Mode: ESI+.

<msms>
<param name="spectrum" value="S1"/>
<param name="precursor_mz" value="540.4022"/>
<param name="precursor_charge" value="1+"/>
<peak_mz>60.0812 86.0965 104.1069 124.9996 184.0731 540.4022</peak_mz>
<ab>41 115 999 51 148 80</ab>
<label>"C3H10N+" "C5H12N+" "C5H14NO+" "C2H6O4P+" "C5H15NO4P+" "precursor"</label>
</msms>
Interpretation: Composition C27H59NO7P+; not identified further. Class: Glycerophospholipids. Observed at 413 s.

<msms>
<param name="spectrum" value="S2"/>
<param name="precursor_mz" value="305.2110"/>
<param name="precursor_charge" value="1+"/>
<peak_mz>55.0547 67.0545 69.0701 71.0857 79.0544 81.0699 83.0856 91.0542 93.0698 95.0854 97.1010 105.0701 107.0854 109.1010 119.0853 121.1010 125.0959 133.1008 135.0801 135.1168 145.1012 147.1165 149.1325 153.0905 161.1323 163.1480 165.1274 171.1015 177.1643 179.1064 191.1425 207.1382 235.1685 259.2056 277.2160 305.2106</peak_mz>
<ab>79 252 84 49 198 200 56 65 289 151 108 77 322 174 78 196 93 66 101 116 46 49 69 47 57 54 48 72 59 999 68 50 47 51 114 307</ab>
<label>"C4H7+" "C5H7+" "C5H9+" "C5H11+" "C6H7+" "C6H9+" "C6H11+" "C7H7+" "C7H9+" "C7H11+" "C7H13+" "C8H9+" "C8H11+" "C8H13+" "C9H11+" "C9H13+" "C8H13O+" "C10H13+" "C9H11O+" "C10H15+" "C11H13+" "C11H15+" "C11H17+" "" "C12H17+" "C12H19+" "C11H17O+" "" "" "C11H15O2+" "C13H19O+" "C13H19O2+ (C6H10O lost)" "" "C18H27O+ (CH2O2 lost)" "C18H29O2+ (CO lost)" "precursor"</label>
</msms>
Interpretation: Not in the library, but it fragments like FA 18:4 offset by +27.9949 = +CO. That gives C19H28O3 ([M+H]+). Treat the relationship as a lead only. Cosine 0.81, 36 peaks. Observed at 408 s.

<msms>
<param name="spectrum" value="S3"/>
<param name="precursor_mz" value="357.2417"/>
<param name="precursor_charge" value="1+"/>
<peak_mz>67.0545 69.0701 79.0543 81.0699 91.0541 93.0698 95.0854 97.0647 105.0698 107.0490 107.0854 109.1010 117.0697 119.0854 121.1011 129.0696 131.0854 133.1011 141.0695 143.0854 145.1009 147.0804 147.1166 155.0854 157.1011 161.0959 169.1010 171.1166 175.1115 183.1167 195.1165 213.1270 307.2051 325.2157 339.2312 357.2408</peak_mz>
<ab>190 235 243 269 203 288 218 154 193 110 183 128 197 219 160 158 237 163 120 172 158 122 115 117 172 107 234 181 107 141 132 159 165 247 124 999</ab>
<label>"C5H7+" "C5H9+" "C6H7+" "C6H9+" "C7H7+" "C7H9+" "C7H11+" "C6H9O+" "C8H9+" "C7H7O+" "C8H11+" "C8H13+" "C9H9+" "C9H11+" "C9H13+" "C10H9+" "C10H11+" "C10H13+" "C11H9+" "C11H11+" "C11H13+" "C10H11O+" "C11H15+" "C12H11+" "C12H13+" "C11H13O+" "C13H13+" "C13H15+" "C12H15O+" "C14H15+" "C15H15+" "C15H17O+" "C22H27O+ (CH6O2 lost)" "C22H29O2+ (CH4O lost)" "C23H31O2+ (H2O lost)" "precursor"</label>
</msms>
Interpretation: Composition C23H33O3+; not identified further. Observed at 403 s.

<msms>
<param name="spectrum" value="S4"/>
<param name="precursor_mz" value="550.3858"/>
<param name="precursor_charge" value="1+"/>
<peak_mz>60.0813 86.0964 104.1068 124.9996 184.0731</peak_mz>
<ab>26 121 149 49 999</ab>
<label>"" "C5H12N+" "C5H14NO+" "C2H6O4P+" "C5H15NO4P+"</label>
</msms>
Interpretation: Level 3: LPC 20:1 | C28H56NO7P | [M+H]+. Observed at 409 s.

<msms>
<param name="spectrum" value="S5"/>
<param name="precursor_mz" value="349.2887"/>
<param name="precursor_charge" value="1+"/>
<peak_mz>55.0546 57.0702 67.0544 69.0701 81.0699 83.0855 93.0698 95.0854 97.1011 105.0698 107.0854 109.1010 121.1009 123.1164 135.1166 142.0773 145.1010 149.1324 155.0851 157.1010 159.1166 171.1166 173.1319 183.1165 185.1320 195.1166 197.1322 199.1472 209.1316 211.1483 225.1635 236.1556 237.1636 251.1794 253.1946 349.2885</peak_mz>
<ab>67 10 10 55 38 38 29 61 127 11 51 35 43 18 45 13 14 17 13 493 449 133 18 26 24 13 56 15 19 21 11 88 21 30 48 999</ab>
<label>"C4H7+" "" "" "C5H9+" "C6H9+" "C6H11+" "C7H9+" "C7H11+" "C7H13+" "" "C8H11+" "C8H13+" "C9H13+" "" "C10H15+" "" "" "" "" "C12H13+" "C12H15+" "C13H15+" "" "C14H15+" "C14H17+" "" "C15H17+" "" "" "C16H19+" "" "C18H20+•" "C18H21+" "C19H23+ (C7H14 lost)" "C19H25+ (C7H12 lost)" "precursor"</label>
</msms>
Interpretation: Composition C26H37+; not identified further. Possibly formed in the source. Observed at 415 s.

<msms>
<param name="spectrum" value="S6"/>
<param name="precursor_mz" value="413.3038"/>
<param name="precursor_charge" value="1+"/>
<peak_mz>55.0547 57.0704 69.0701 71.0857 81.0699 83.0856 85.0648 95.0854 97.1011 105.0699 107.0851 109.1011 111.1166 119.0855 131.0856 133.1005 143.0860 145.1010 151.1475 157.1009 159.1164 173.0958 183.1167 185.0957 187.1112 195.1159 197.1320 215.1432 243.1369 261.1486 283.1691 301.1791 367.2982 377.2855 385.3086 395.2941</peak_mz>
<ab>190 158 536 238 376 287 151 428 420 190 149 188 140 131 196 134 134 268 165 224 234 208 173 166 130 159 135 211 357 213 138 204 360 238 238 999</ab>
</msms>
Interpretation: Unassigned. Observed at 398 s.

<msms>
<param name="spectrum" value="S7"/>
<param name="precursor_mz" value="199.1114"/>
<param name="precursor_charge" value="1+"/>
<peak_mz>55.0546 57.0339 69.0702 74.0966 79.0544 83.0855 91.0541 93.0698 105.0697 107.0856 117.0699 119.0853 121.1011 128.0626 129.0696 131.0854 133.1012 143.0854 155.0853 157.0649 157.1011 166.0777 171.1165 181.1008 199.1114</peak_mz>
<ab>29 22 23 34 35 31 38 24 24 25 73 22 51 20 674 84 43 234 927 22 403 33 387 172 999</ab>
<label>"" "" "" "" "" "" "C7H7+" "" "" "" "C9H9+ (C5H6O lost)" "" "" "" "C10H9+ (C4H6O lost)" "C10H11+ (C4H4O lost)" "C10H13+ (C4H2O lost)" "C11H11+ (C3H4O lost)" "C12H11+ (C2H4O lost)" "" "C12H13+ (C2H2O lost)" "" "C13H15+ (CO lost)" "C14H13+ (H2O lost)" "precursor"</label>
</msms>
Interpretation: Composition C14H15O+; not identified further. Observed at 422 s.

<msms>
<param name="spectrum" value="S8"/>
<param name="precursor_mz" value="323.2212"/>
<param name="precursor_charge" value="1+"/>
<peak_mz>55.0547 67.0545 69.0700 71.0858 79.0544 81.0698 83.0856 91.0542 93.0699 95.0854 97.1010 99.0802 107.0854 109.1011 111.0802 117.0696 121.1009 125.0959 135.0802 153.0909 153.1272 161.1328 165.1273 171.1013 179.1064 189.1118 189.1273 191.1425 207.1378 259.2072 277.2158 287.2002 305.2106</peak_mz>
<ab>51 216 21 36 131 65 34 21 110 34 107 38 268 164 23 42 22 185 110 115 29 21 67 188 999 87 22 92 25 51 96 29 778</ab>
<label>"C4H7+" "C5H7+" "C5H9+" "" "C6H7+" "C6H9+" "C6H11+" "C7H7+" "C7H9+" "C7H11+" "C7H13+" "C6H11O+" "C8H11+" "C8H13+" "C7H11O+" "C9H9+" "C9H13+" "C8H13O+" "C9H11O+" "C9H13O2+" "C10H17O+" "C12H17+" "C11H17O+" "" "C11H15O2+" "" "C13H17O+" "C13H19O+" "C13H19O2+" "" "" "C19H27O2+ (2 H2O lost)" "C19H29O3+ (H2O lost)"</label>
</msms>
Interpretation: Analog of FA 18:4;O; mass difference +30.0106, +CH2O. Likely C19H30O4, observed as [M+H]+. Treat the relationship as a lead only. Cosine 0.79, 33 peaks. Observed at 410 s.

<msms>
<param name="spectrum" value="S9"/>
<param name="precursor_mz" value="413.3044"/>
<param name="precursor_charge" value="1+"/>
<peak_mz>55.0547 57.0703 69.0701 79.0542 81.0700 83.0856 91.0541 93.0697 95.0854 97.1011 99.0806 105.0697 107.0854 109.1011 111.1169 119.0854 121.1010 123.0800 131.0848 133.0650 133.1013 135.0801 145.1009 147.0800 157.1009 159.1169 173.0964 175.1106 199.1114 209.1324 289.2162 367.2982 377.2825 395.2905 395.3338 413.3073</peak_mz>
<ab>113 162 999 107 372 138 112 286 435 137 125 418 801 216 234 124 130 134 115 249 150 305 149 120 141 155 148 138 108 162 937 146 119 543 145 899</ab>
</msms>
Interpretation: No confident match or formula. Observed at 422 s.

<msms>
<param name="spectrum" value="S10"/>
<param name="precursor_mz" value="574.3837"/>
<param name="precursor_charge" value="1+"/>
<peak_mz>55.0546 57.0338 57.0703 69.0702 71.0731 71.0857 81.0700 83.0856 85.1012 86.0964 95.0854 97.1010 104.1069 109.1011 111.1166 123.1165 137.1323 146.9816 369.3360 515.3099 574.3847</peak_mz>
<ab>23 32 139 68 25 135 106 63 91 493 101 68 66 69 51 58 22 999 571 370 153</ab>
<label>"" "" "C4H9+" "C5H9+" "" "C5H11+" "C6H9+" "C6H11+" "C6H13+" "C5H12N+" "C7H11+" "C7H13+" "C5H14NO+" "C8H13+" "C8H15+" "C9H15+" "" "C2H5NaO4P+" "C23H45O3+" "C25H49NaO7P+ (C3H9N lost)" "precursor"</label>
</msms>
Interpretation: Ion C28H58NNaO7P+, likely [M+Na]+ of C28H58NO7P; structure open. Class: Glycerophospholipids. Observed at 420 s.
Structure candidates for C28H58NO7P [M+Na]+, most likely first: CC(C)CCCCCCCCCCCCCC(C)CC(=O)OCC(O)COP(=O)([O-])OCC[N+](C)(C)C: 0.18; CCCCCCCCCCCCCCCCOC(C)(C)C(COP(=O)([O-])OCC[N+](C)(C)C)OC(C)=O: 0.07; none of these: 0.75

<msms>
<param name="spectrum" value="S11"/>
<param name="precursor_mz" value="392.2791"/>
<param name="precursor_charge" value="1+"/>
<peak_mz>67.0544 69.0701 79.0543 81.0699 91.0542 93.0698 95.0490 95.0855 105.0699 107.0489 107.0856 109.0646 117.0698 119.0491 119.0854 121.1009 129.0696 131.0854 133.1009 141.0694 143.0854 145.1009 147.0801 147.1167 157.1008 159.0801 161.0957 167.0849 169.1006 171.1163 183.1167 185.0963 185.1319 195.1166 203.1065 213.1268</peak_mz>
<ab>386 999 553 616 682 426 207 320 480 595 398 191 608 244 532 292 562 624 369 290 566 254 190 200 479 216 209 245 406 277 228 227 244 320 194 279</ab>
<label>"C5H7+" "C5H9+" "C6H7+" "C6H9+" "C7H7+" "C7H9+" "C6H7O+" "C7H11+" "C8H9+" "C7H7O+" "C8H11+" "C7H9O+" "C9H9+" "C8H7O+" "C9H11+" "C9H13+" "C10H9+" "C10H11+" "C10H13+" "C11H9+" "C11H11+" "C11H13+" "C10H11O+" "C11H15+" "C12H13+" "C11H11O+" "C11H13O+" "C13H11+" "C13H13+" "C13H15+" "C14H15+" "C13H13O+" "C14H17+" "C15H15+" "C13H15O2+" "C15H17O+"</label>
</msms>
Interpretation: Ion C23H38NO4+, likely [M+NH4]+ of C23H34O4; structure open. Observed at 404 s.

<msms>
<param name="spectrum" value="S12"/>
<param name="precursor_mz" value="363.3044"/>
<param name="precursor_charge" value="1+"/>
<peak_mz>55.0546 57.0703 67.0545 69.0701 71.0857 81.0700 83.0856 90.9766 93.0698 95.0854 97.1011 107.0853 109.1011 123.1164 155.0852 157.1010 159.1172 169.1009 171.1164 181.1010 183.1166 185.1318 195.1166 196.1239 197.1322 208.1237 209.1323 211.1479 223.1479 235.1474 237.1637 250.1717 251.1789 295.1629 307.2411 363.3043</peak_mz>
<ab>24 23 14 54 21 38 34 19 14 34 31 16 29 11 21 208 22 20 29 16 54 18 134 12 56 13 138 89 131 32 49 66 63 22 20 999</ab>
<label>"C4H7+" "C4H9+" "C5H7+" "C5H9+" "C5H11+" "C6H9+" "C6H11+" "" "C7H9+" "C7H11+" "C7H13+" "C8H11+" "C8H13+" "C9H15+" "C12H11+" "C12H13+" "C12H15+" "C13H13+" "C13H15+" "C14H13+" "C14H15+" "C14H17+" "C15H15+" "" "C15H17+" "" "C16H17+" "C16H19+" "C17H19+" "C18H19+" "C18H21+" "C19H22+•" "C19H23+" "" "C23H31+ (C4H8 lost)" "precursor"</label>
</msms>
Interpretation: Composition C27H39+; not identified further. Observed at 412 s.

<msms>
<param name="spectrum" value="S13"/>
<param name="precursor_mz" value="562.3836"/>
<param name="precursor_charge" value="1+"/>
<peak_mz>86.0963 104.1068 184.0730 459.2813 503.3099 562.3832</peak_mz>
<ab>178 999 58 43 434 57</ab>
<label>"C5H12N+" "C5H14NO+" "" "" "C24H49NaO7P+ (C3H9N lost)" "precursor"</label>
</msms>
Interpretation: Ion C27H58NNaO7P+, likely [M+Na]+ of C27H58NO7P; structure open. Class: Glycerophospholipids. Observed at 414 s.

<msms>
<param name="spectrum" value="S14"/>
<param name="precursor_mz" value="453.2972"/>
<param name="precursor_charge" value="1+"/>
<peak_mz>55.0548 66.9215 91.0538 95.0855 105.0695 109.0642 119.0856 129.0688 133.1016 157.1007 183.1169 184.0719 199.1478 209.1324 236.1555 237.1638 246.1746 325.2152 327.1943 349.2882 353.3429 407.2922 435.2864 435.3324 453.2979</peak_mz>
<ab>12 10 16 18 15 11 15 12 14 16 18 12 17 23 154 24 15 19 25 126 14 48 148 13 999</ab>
<label>"C4H7+" "" "C7H7+" "C7H11+" "C8H9+" "C7H9O+" "C9H11+" "C10H9+" "C10H13+" "C12H13+" "C14H15+" "" "C15H19+" "C16H17+" "C18H20+•" "C18H21+" "" "C22H29O2+" "C21H27O3+" "C26H37+" "" "C26H40NaO2+ (CH2O2 lost)" "C27H40NaO3+ (H2O lost)" "" "precursor"</label>
</msms>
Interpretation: Composition C27H42NaO4+; not identified further. Another ion of the same compound would help confirm this. Observed at 406 s.

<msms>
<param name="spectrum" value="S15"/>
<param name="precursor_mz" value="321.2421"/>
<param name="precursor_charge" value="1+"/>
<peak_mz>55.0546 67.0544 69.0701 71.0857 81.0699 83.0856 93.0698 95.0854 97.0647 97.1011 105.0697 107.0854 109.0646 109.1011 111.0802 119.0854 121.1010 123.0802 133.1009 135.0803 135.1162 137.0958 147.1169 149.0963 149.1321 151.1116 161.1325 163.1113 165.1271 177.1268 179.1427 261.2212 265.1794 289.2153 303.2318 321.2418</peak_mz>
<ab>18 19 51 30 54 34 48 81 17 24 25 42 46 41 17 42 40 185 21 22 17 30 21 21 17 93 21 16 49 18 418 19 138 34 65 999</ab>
<label>"C4H7+" "C5H7+" "C5H9+" "" "C6H9+" "C6H11+" "C7H9+" "C7H11+" "C6H9O+" "C7H13+" "C8H9+" "C8H11+" "C7H9O+" "C8H13+" "C7H11O+" "C9H11+" "C9H13+" "C8H11O+" "C10H13+" "C9H11O+" "C10H15+" "C9H13O+" "C11H15+" "C10H13O+" "C11H17+" "C10H15O+" "C12H17+" "C11H15O+" "C11H17O+" "C12H17O+" "C12H19O+" "C18H29O+ (C2H4O2 lost)" "C16H25O3+ (C4H8 lost)" "" "C20H31O2+ (H2O lost)" "precursor"</label>
</msms>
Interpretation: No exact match. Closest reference: FA 18:3 ([M+H]+ 279.2319), shifted by +42.0106 (+C2H2O). So [M+H]+ of C20H32O3. The link is tentative. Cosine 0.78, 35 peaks. Observed at 387 s.

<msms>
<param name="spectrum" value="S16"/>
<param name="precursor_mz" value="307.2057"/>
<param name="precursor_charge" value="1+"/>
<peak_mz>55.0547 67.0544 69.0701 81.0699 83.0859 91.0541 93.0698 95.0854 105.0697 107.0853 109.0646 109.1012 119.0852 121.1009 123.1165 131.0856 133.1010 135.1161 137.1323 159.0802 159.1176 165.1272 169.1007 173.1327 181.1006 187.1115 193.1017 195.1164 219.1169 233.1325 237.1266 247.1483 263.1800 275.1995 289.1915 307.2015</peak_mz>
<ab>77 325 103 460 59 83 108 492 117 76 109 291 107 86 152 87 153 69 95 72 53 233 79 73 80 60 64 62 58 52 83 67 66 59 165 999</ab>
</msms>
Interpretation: No annotation. Observed at 413 s.

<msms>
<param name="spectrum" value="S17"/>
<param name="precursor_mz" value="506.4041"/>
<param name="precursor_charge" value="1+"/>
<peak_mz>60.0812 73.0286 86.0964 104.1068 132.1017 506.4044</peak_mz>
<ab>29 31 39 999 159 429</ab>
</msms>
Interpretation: Formula only (level 4): ion C27H56NO7+; adduct uncertain. Observed at 393 s.

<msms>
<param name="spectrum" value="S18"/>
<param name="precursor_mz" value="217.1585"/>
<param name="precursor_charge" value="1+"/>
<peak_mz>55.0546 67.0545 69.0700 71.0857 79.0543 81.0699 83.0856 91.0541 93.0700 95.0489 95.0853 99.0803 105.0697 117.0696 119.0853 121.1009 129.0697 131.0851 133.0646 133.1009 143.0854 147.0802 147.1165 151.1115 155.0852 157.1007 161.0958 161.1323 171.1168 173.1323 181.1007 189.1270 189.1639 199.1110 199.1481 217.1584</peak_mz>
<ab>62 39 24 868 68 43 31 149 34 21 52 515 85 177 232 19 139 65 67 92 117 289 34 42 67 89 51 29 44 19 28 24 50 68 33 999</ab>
<label>"C4H7+" "C5H7+" "" "C5H11+" "C6H7+" "C6H9+" "" "C7H7+" "" "" "C7H11+" "C6H11O+" "C8H9+" "C9H9+" "C9H11+ (C6H10O lost)" "" "C10H9+ (C5H12O lost)" "C10H11+ (C5H10O lost)" "C9H9O+ (C6H12 lost)" "C10H13+ (C5H8O lost)" "C11H11+ (C4H10O lost)" "C10H11O+ (C5H10 lost)" "" "C10H15O+ (C5H6 lost)" "C12H11+ (C3H10O lost)" "C12H13+ (C3H8O lost)" "C11H13O+ (C4H8 lost)" "" "C13H15+ (C2H6O lost)" "" "" "" "C14H21+ (CO lost)" "" "" "precursor"</label>
</msms>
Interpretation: Composition C15H21O+; not identified further. Observed at 398 s.

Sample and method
Source given for the study: environmental samples
Mass spectrometer: Q Exactive
Method: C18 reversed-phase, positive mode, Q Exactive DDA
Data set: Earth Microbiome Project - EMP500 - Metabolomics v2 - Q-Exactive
Keywords: Earth Microbiome Project, Sequencing, Soil, Sediment, Animal, Water
